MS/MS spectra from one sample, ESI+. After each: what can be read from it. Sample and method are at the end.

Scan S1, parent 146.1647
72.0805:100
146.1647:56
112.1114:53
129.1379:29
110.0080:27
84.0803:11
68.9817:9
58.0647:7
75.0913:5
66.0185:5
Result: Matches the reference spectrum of spermidine. Formula C7H19N3, ion [M+H]+, structure NCCCCNCCCN. No standard was run, so an isomer is possible. Class: Organic nitrogen compounds > Organonitrogen compounds. Eluted at 46 s.
Peak assignments: 58.0647: C3H8N+ (loss of C4H12N2); 72.0805: C4H10N+ from *CCCCN; 75.0913: C3H11N2+ (loss of C4H9N); 129.1379: C7H17N2+ (loss of NH3); 146.1647: C7H20N3+ (precursor)

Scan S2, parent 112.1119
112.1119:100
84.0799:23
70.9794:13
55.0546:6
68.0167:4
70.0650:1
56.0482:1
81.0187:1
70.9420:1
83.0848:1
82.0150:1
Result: Ion formula C7H14N+; adduct and structure open. May be an in-source fragment. Eluted at 47 s.
Peak assignments: 55.0546: C4H7+ (loss of C3H7N); 70.0650: C4H8N+ (loss of C3H6); 84.0799: C5H10N+ (loss of C2H4); 112.1119: C7H14N+ (precursor)

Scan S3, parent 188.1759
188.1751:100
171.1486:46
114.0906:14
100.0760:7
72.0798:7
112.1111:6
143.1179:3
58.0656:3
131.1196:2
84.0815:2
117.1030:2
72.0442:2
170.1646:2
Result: [M+H]+, C9H21N3O, CC(O)=NCCCCNCCCN, N8-Acetylspermidine [level 2] A positional isomer or stereoisomer could give the same spectrum. Class: Carboximidic acids and derivatives. Eluted at 56 s.
Peak assignments: 58.0656: C3H8N+ (loss of C6H14N2O); 72.0442: C3H6NO+ (loss of C6H16N2); 72.0798: C4H10N+ (loss of C5H12N2O); 84.0815: C5H10N+ (loss of C4H12N2O); 100.0760: C5H10NO+ from *CCCN=C(C)O; 112.1111: C7H14N+ (loss of C2H8N2O); 114.0906: C6H12NO+ from *CCCCN=C(C)O; 143.1179: C7H15N2O+ (loss of C2H7N); 170.1646: C9H20N3+ (loss of H2O); 171.1486: C9H19N2O+ (loss of NH3); 188.1751: C9H22N3O+ (precursor)

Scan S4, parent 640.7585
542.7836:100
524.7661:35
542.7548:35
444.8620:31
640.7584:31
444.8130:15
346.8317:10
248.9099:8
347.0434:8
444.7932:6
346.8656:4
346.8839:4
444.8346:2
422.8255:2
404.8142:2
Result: No confident match or formula. Eluted at 57 s.

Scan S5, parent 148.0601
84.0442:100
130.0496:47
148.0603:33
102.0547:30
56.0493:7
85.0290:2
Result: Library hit: glutamic acid; C5H9NO4; [M+H]+; NC(CCC(=O)O)C(=O)O. Regioisomers cannot be ruled out by MS2. Class: Organic acids and derivatives > Carboxylic acids and derivatives. Eluted at 59 s.
Peak assignments: 56.0493: C3H6N+ (loss of C2H4O4); 84.0442: C4H6NO+ (loss of CH2O2 + H2O); 85.0290: C4H5O2+ (loss of CH5NO2); 102.0547: C4H8NO2+ (loss of CH2O2); 130.0496: C5H8NO3+ (loss of H2O); 148.0603: C5H10NO4+ (precursor)

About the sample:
Source: Escherichia coli
Acquired on: TripleTOF 6600
Strain: W3110
Time: 24 h (stationary phase)
Data set: Multi-omics of E coli W3110 microbeMASST submission
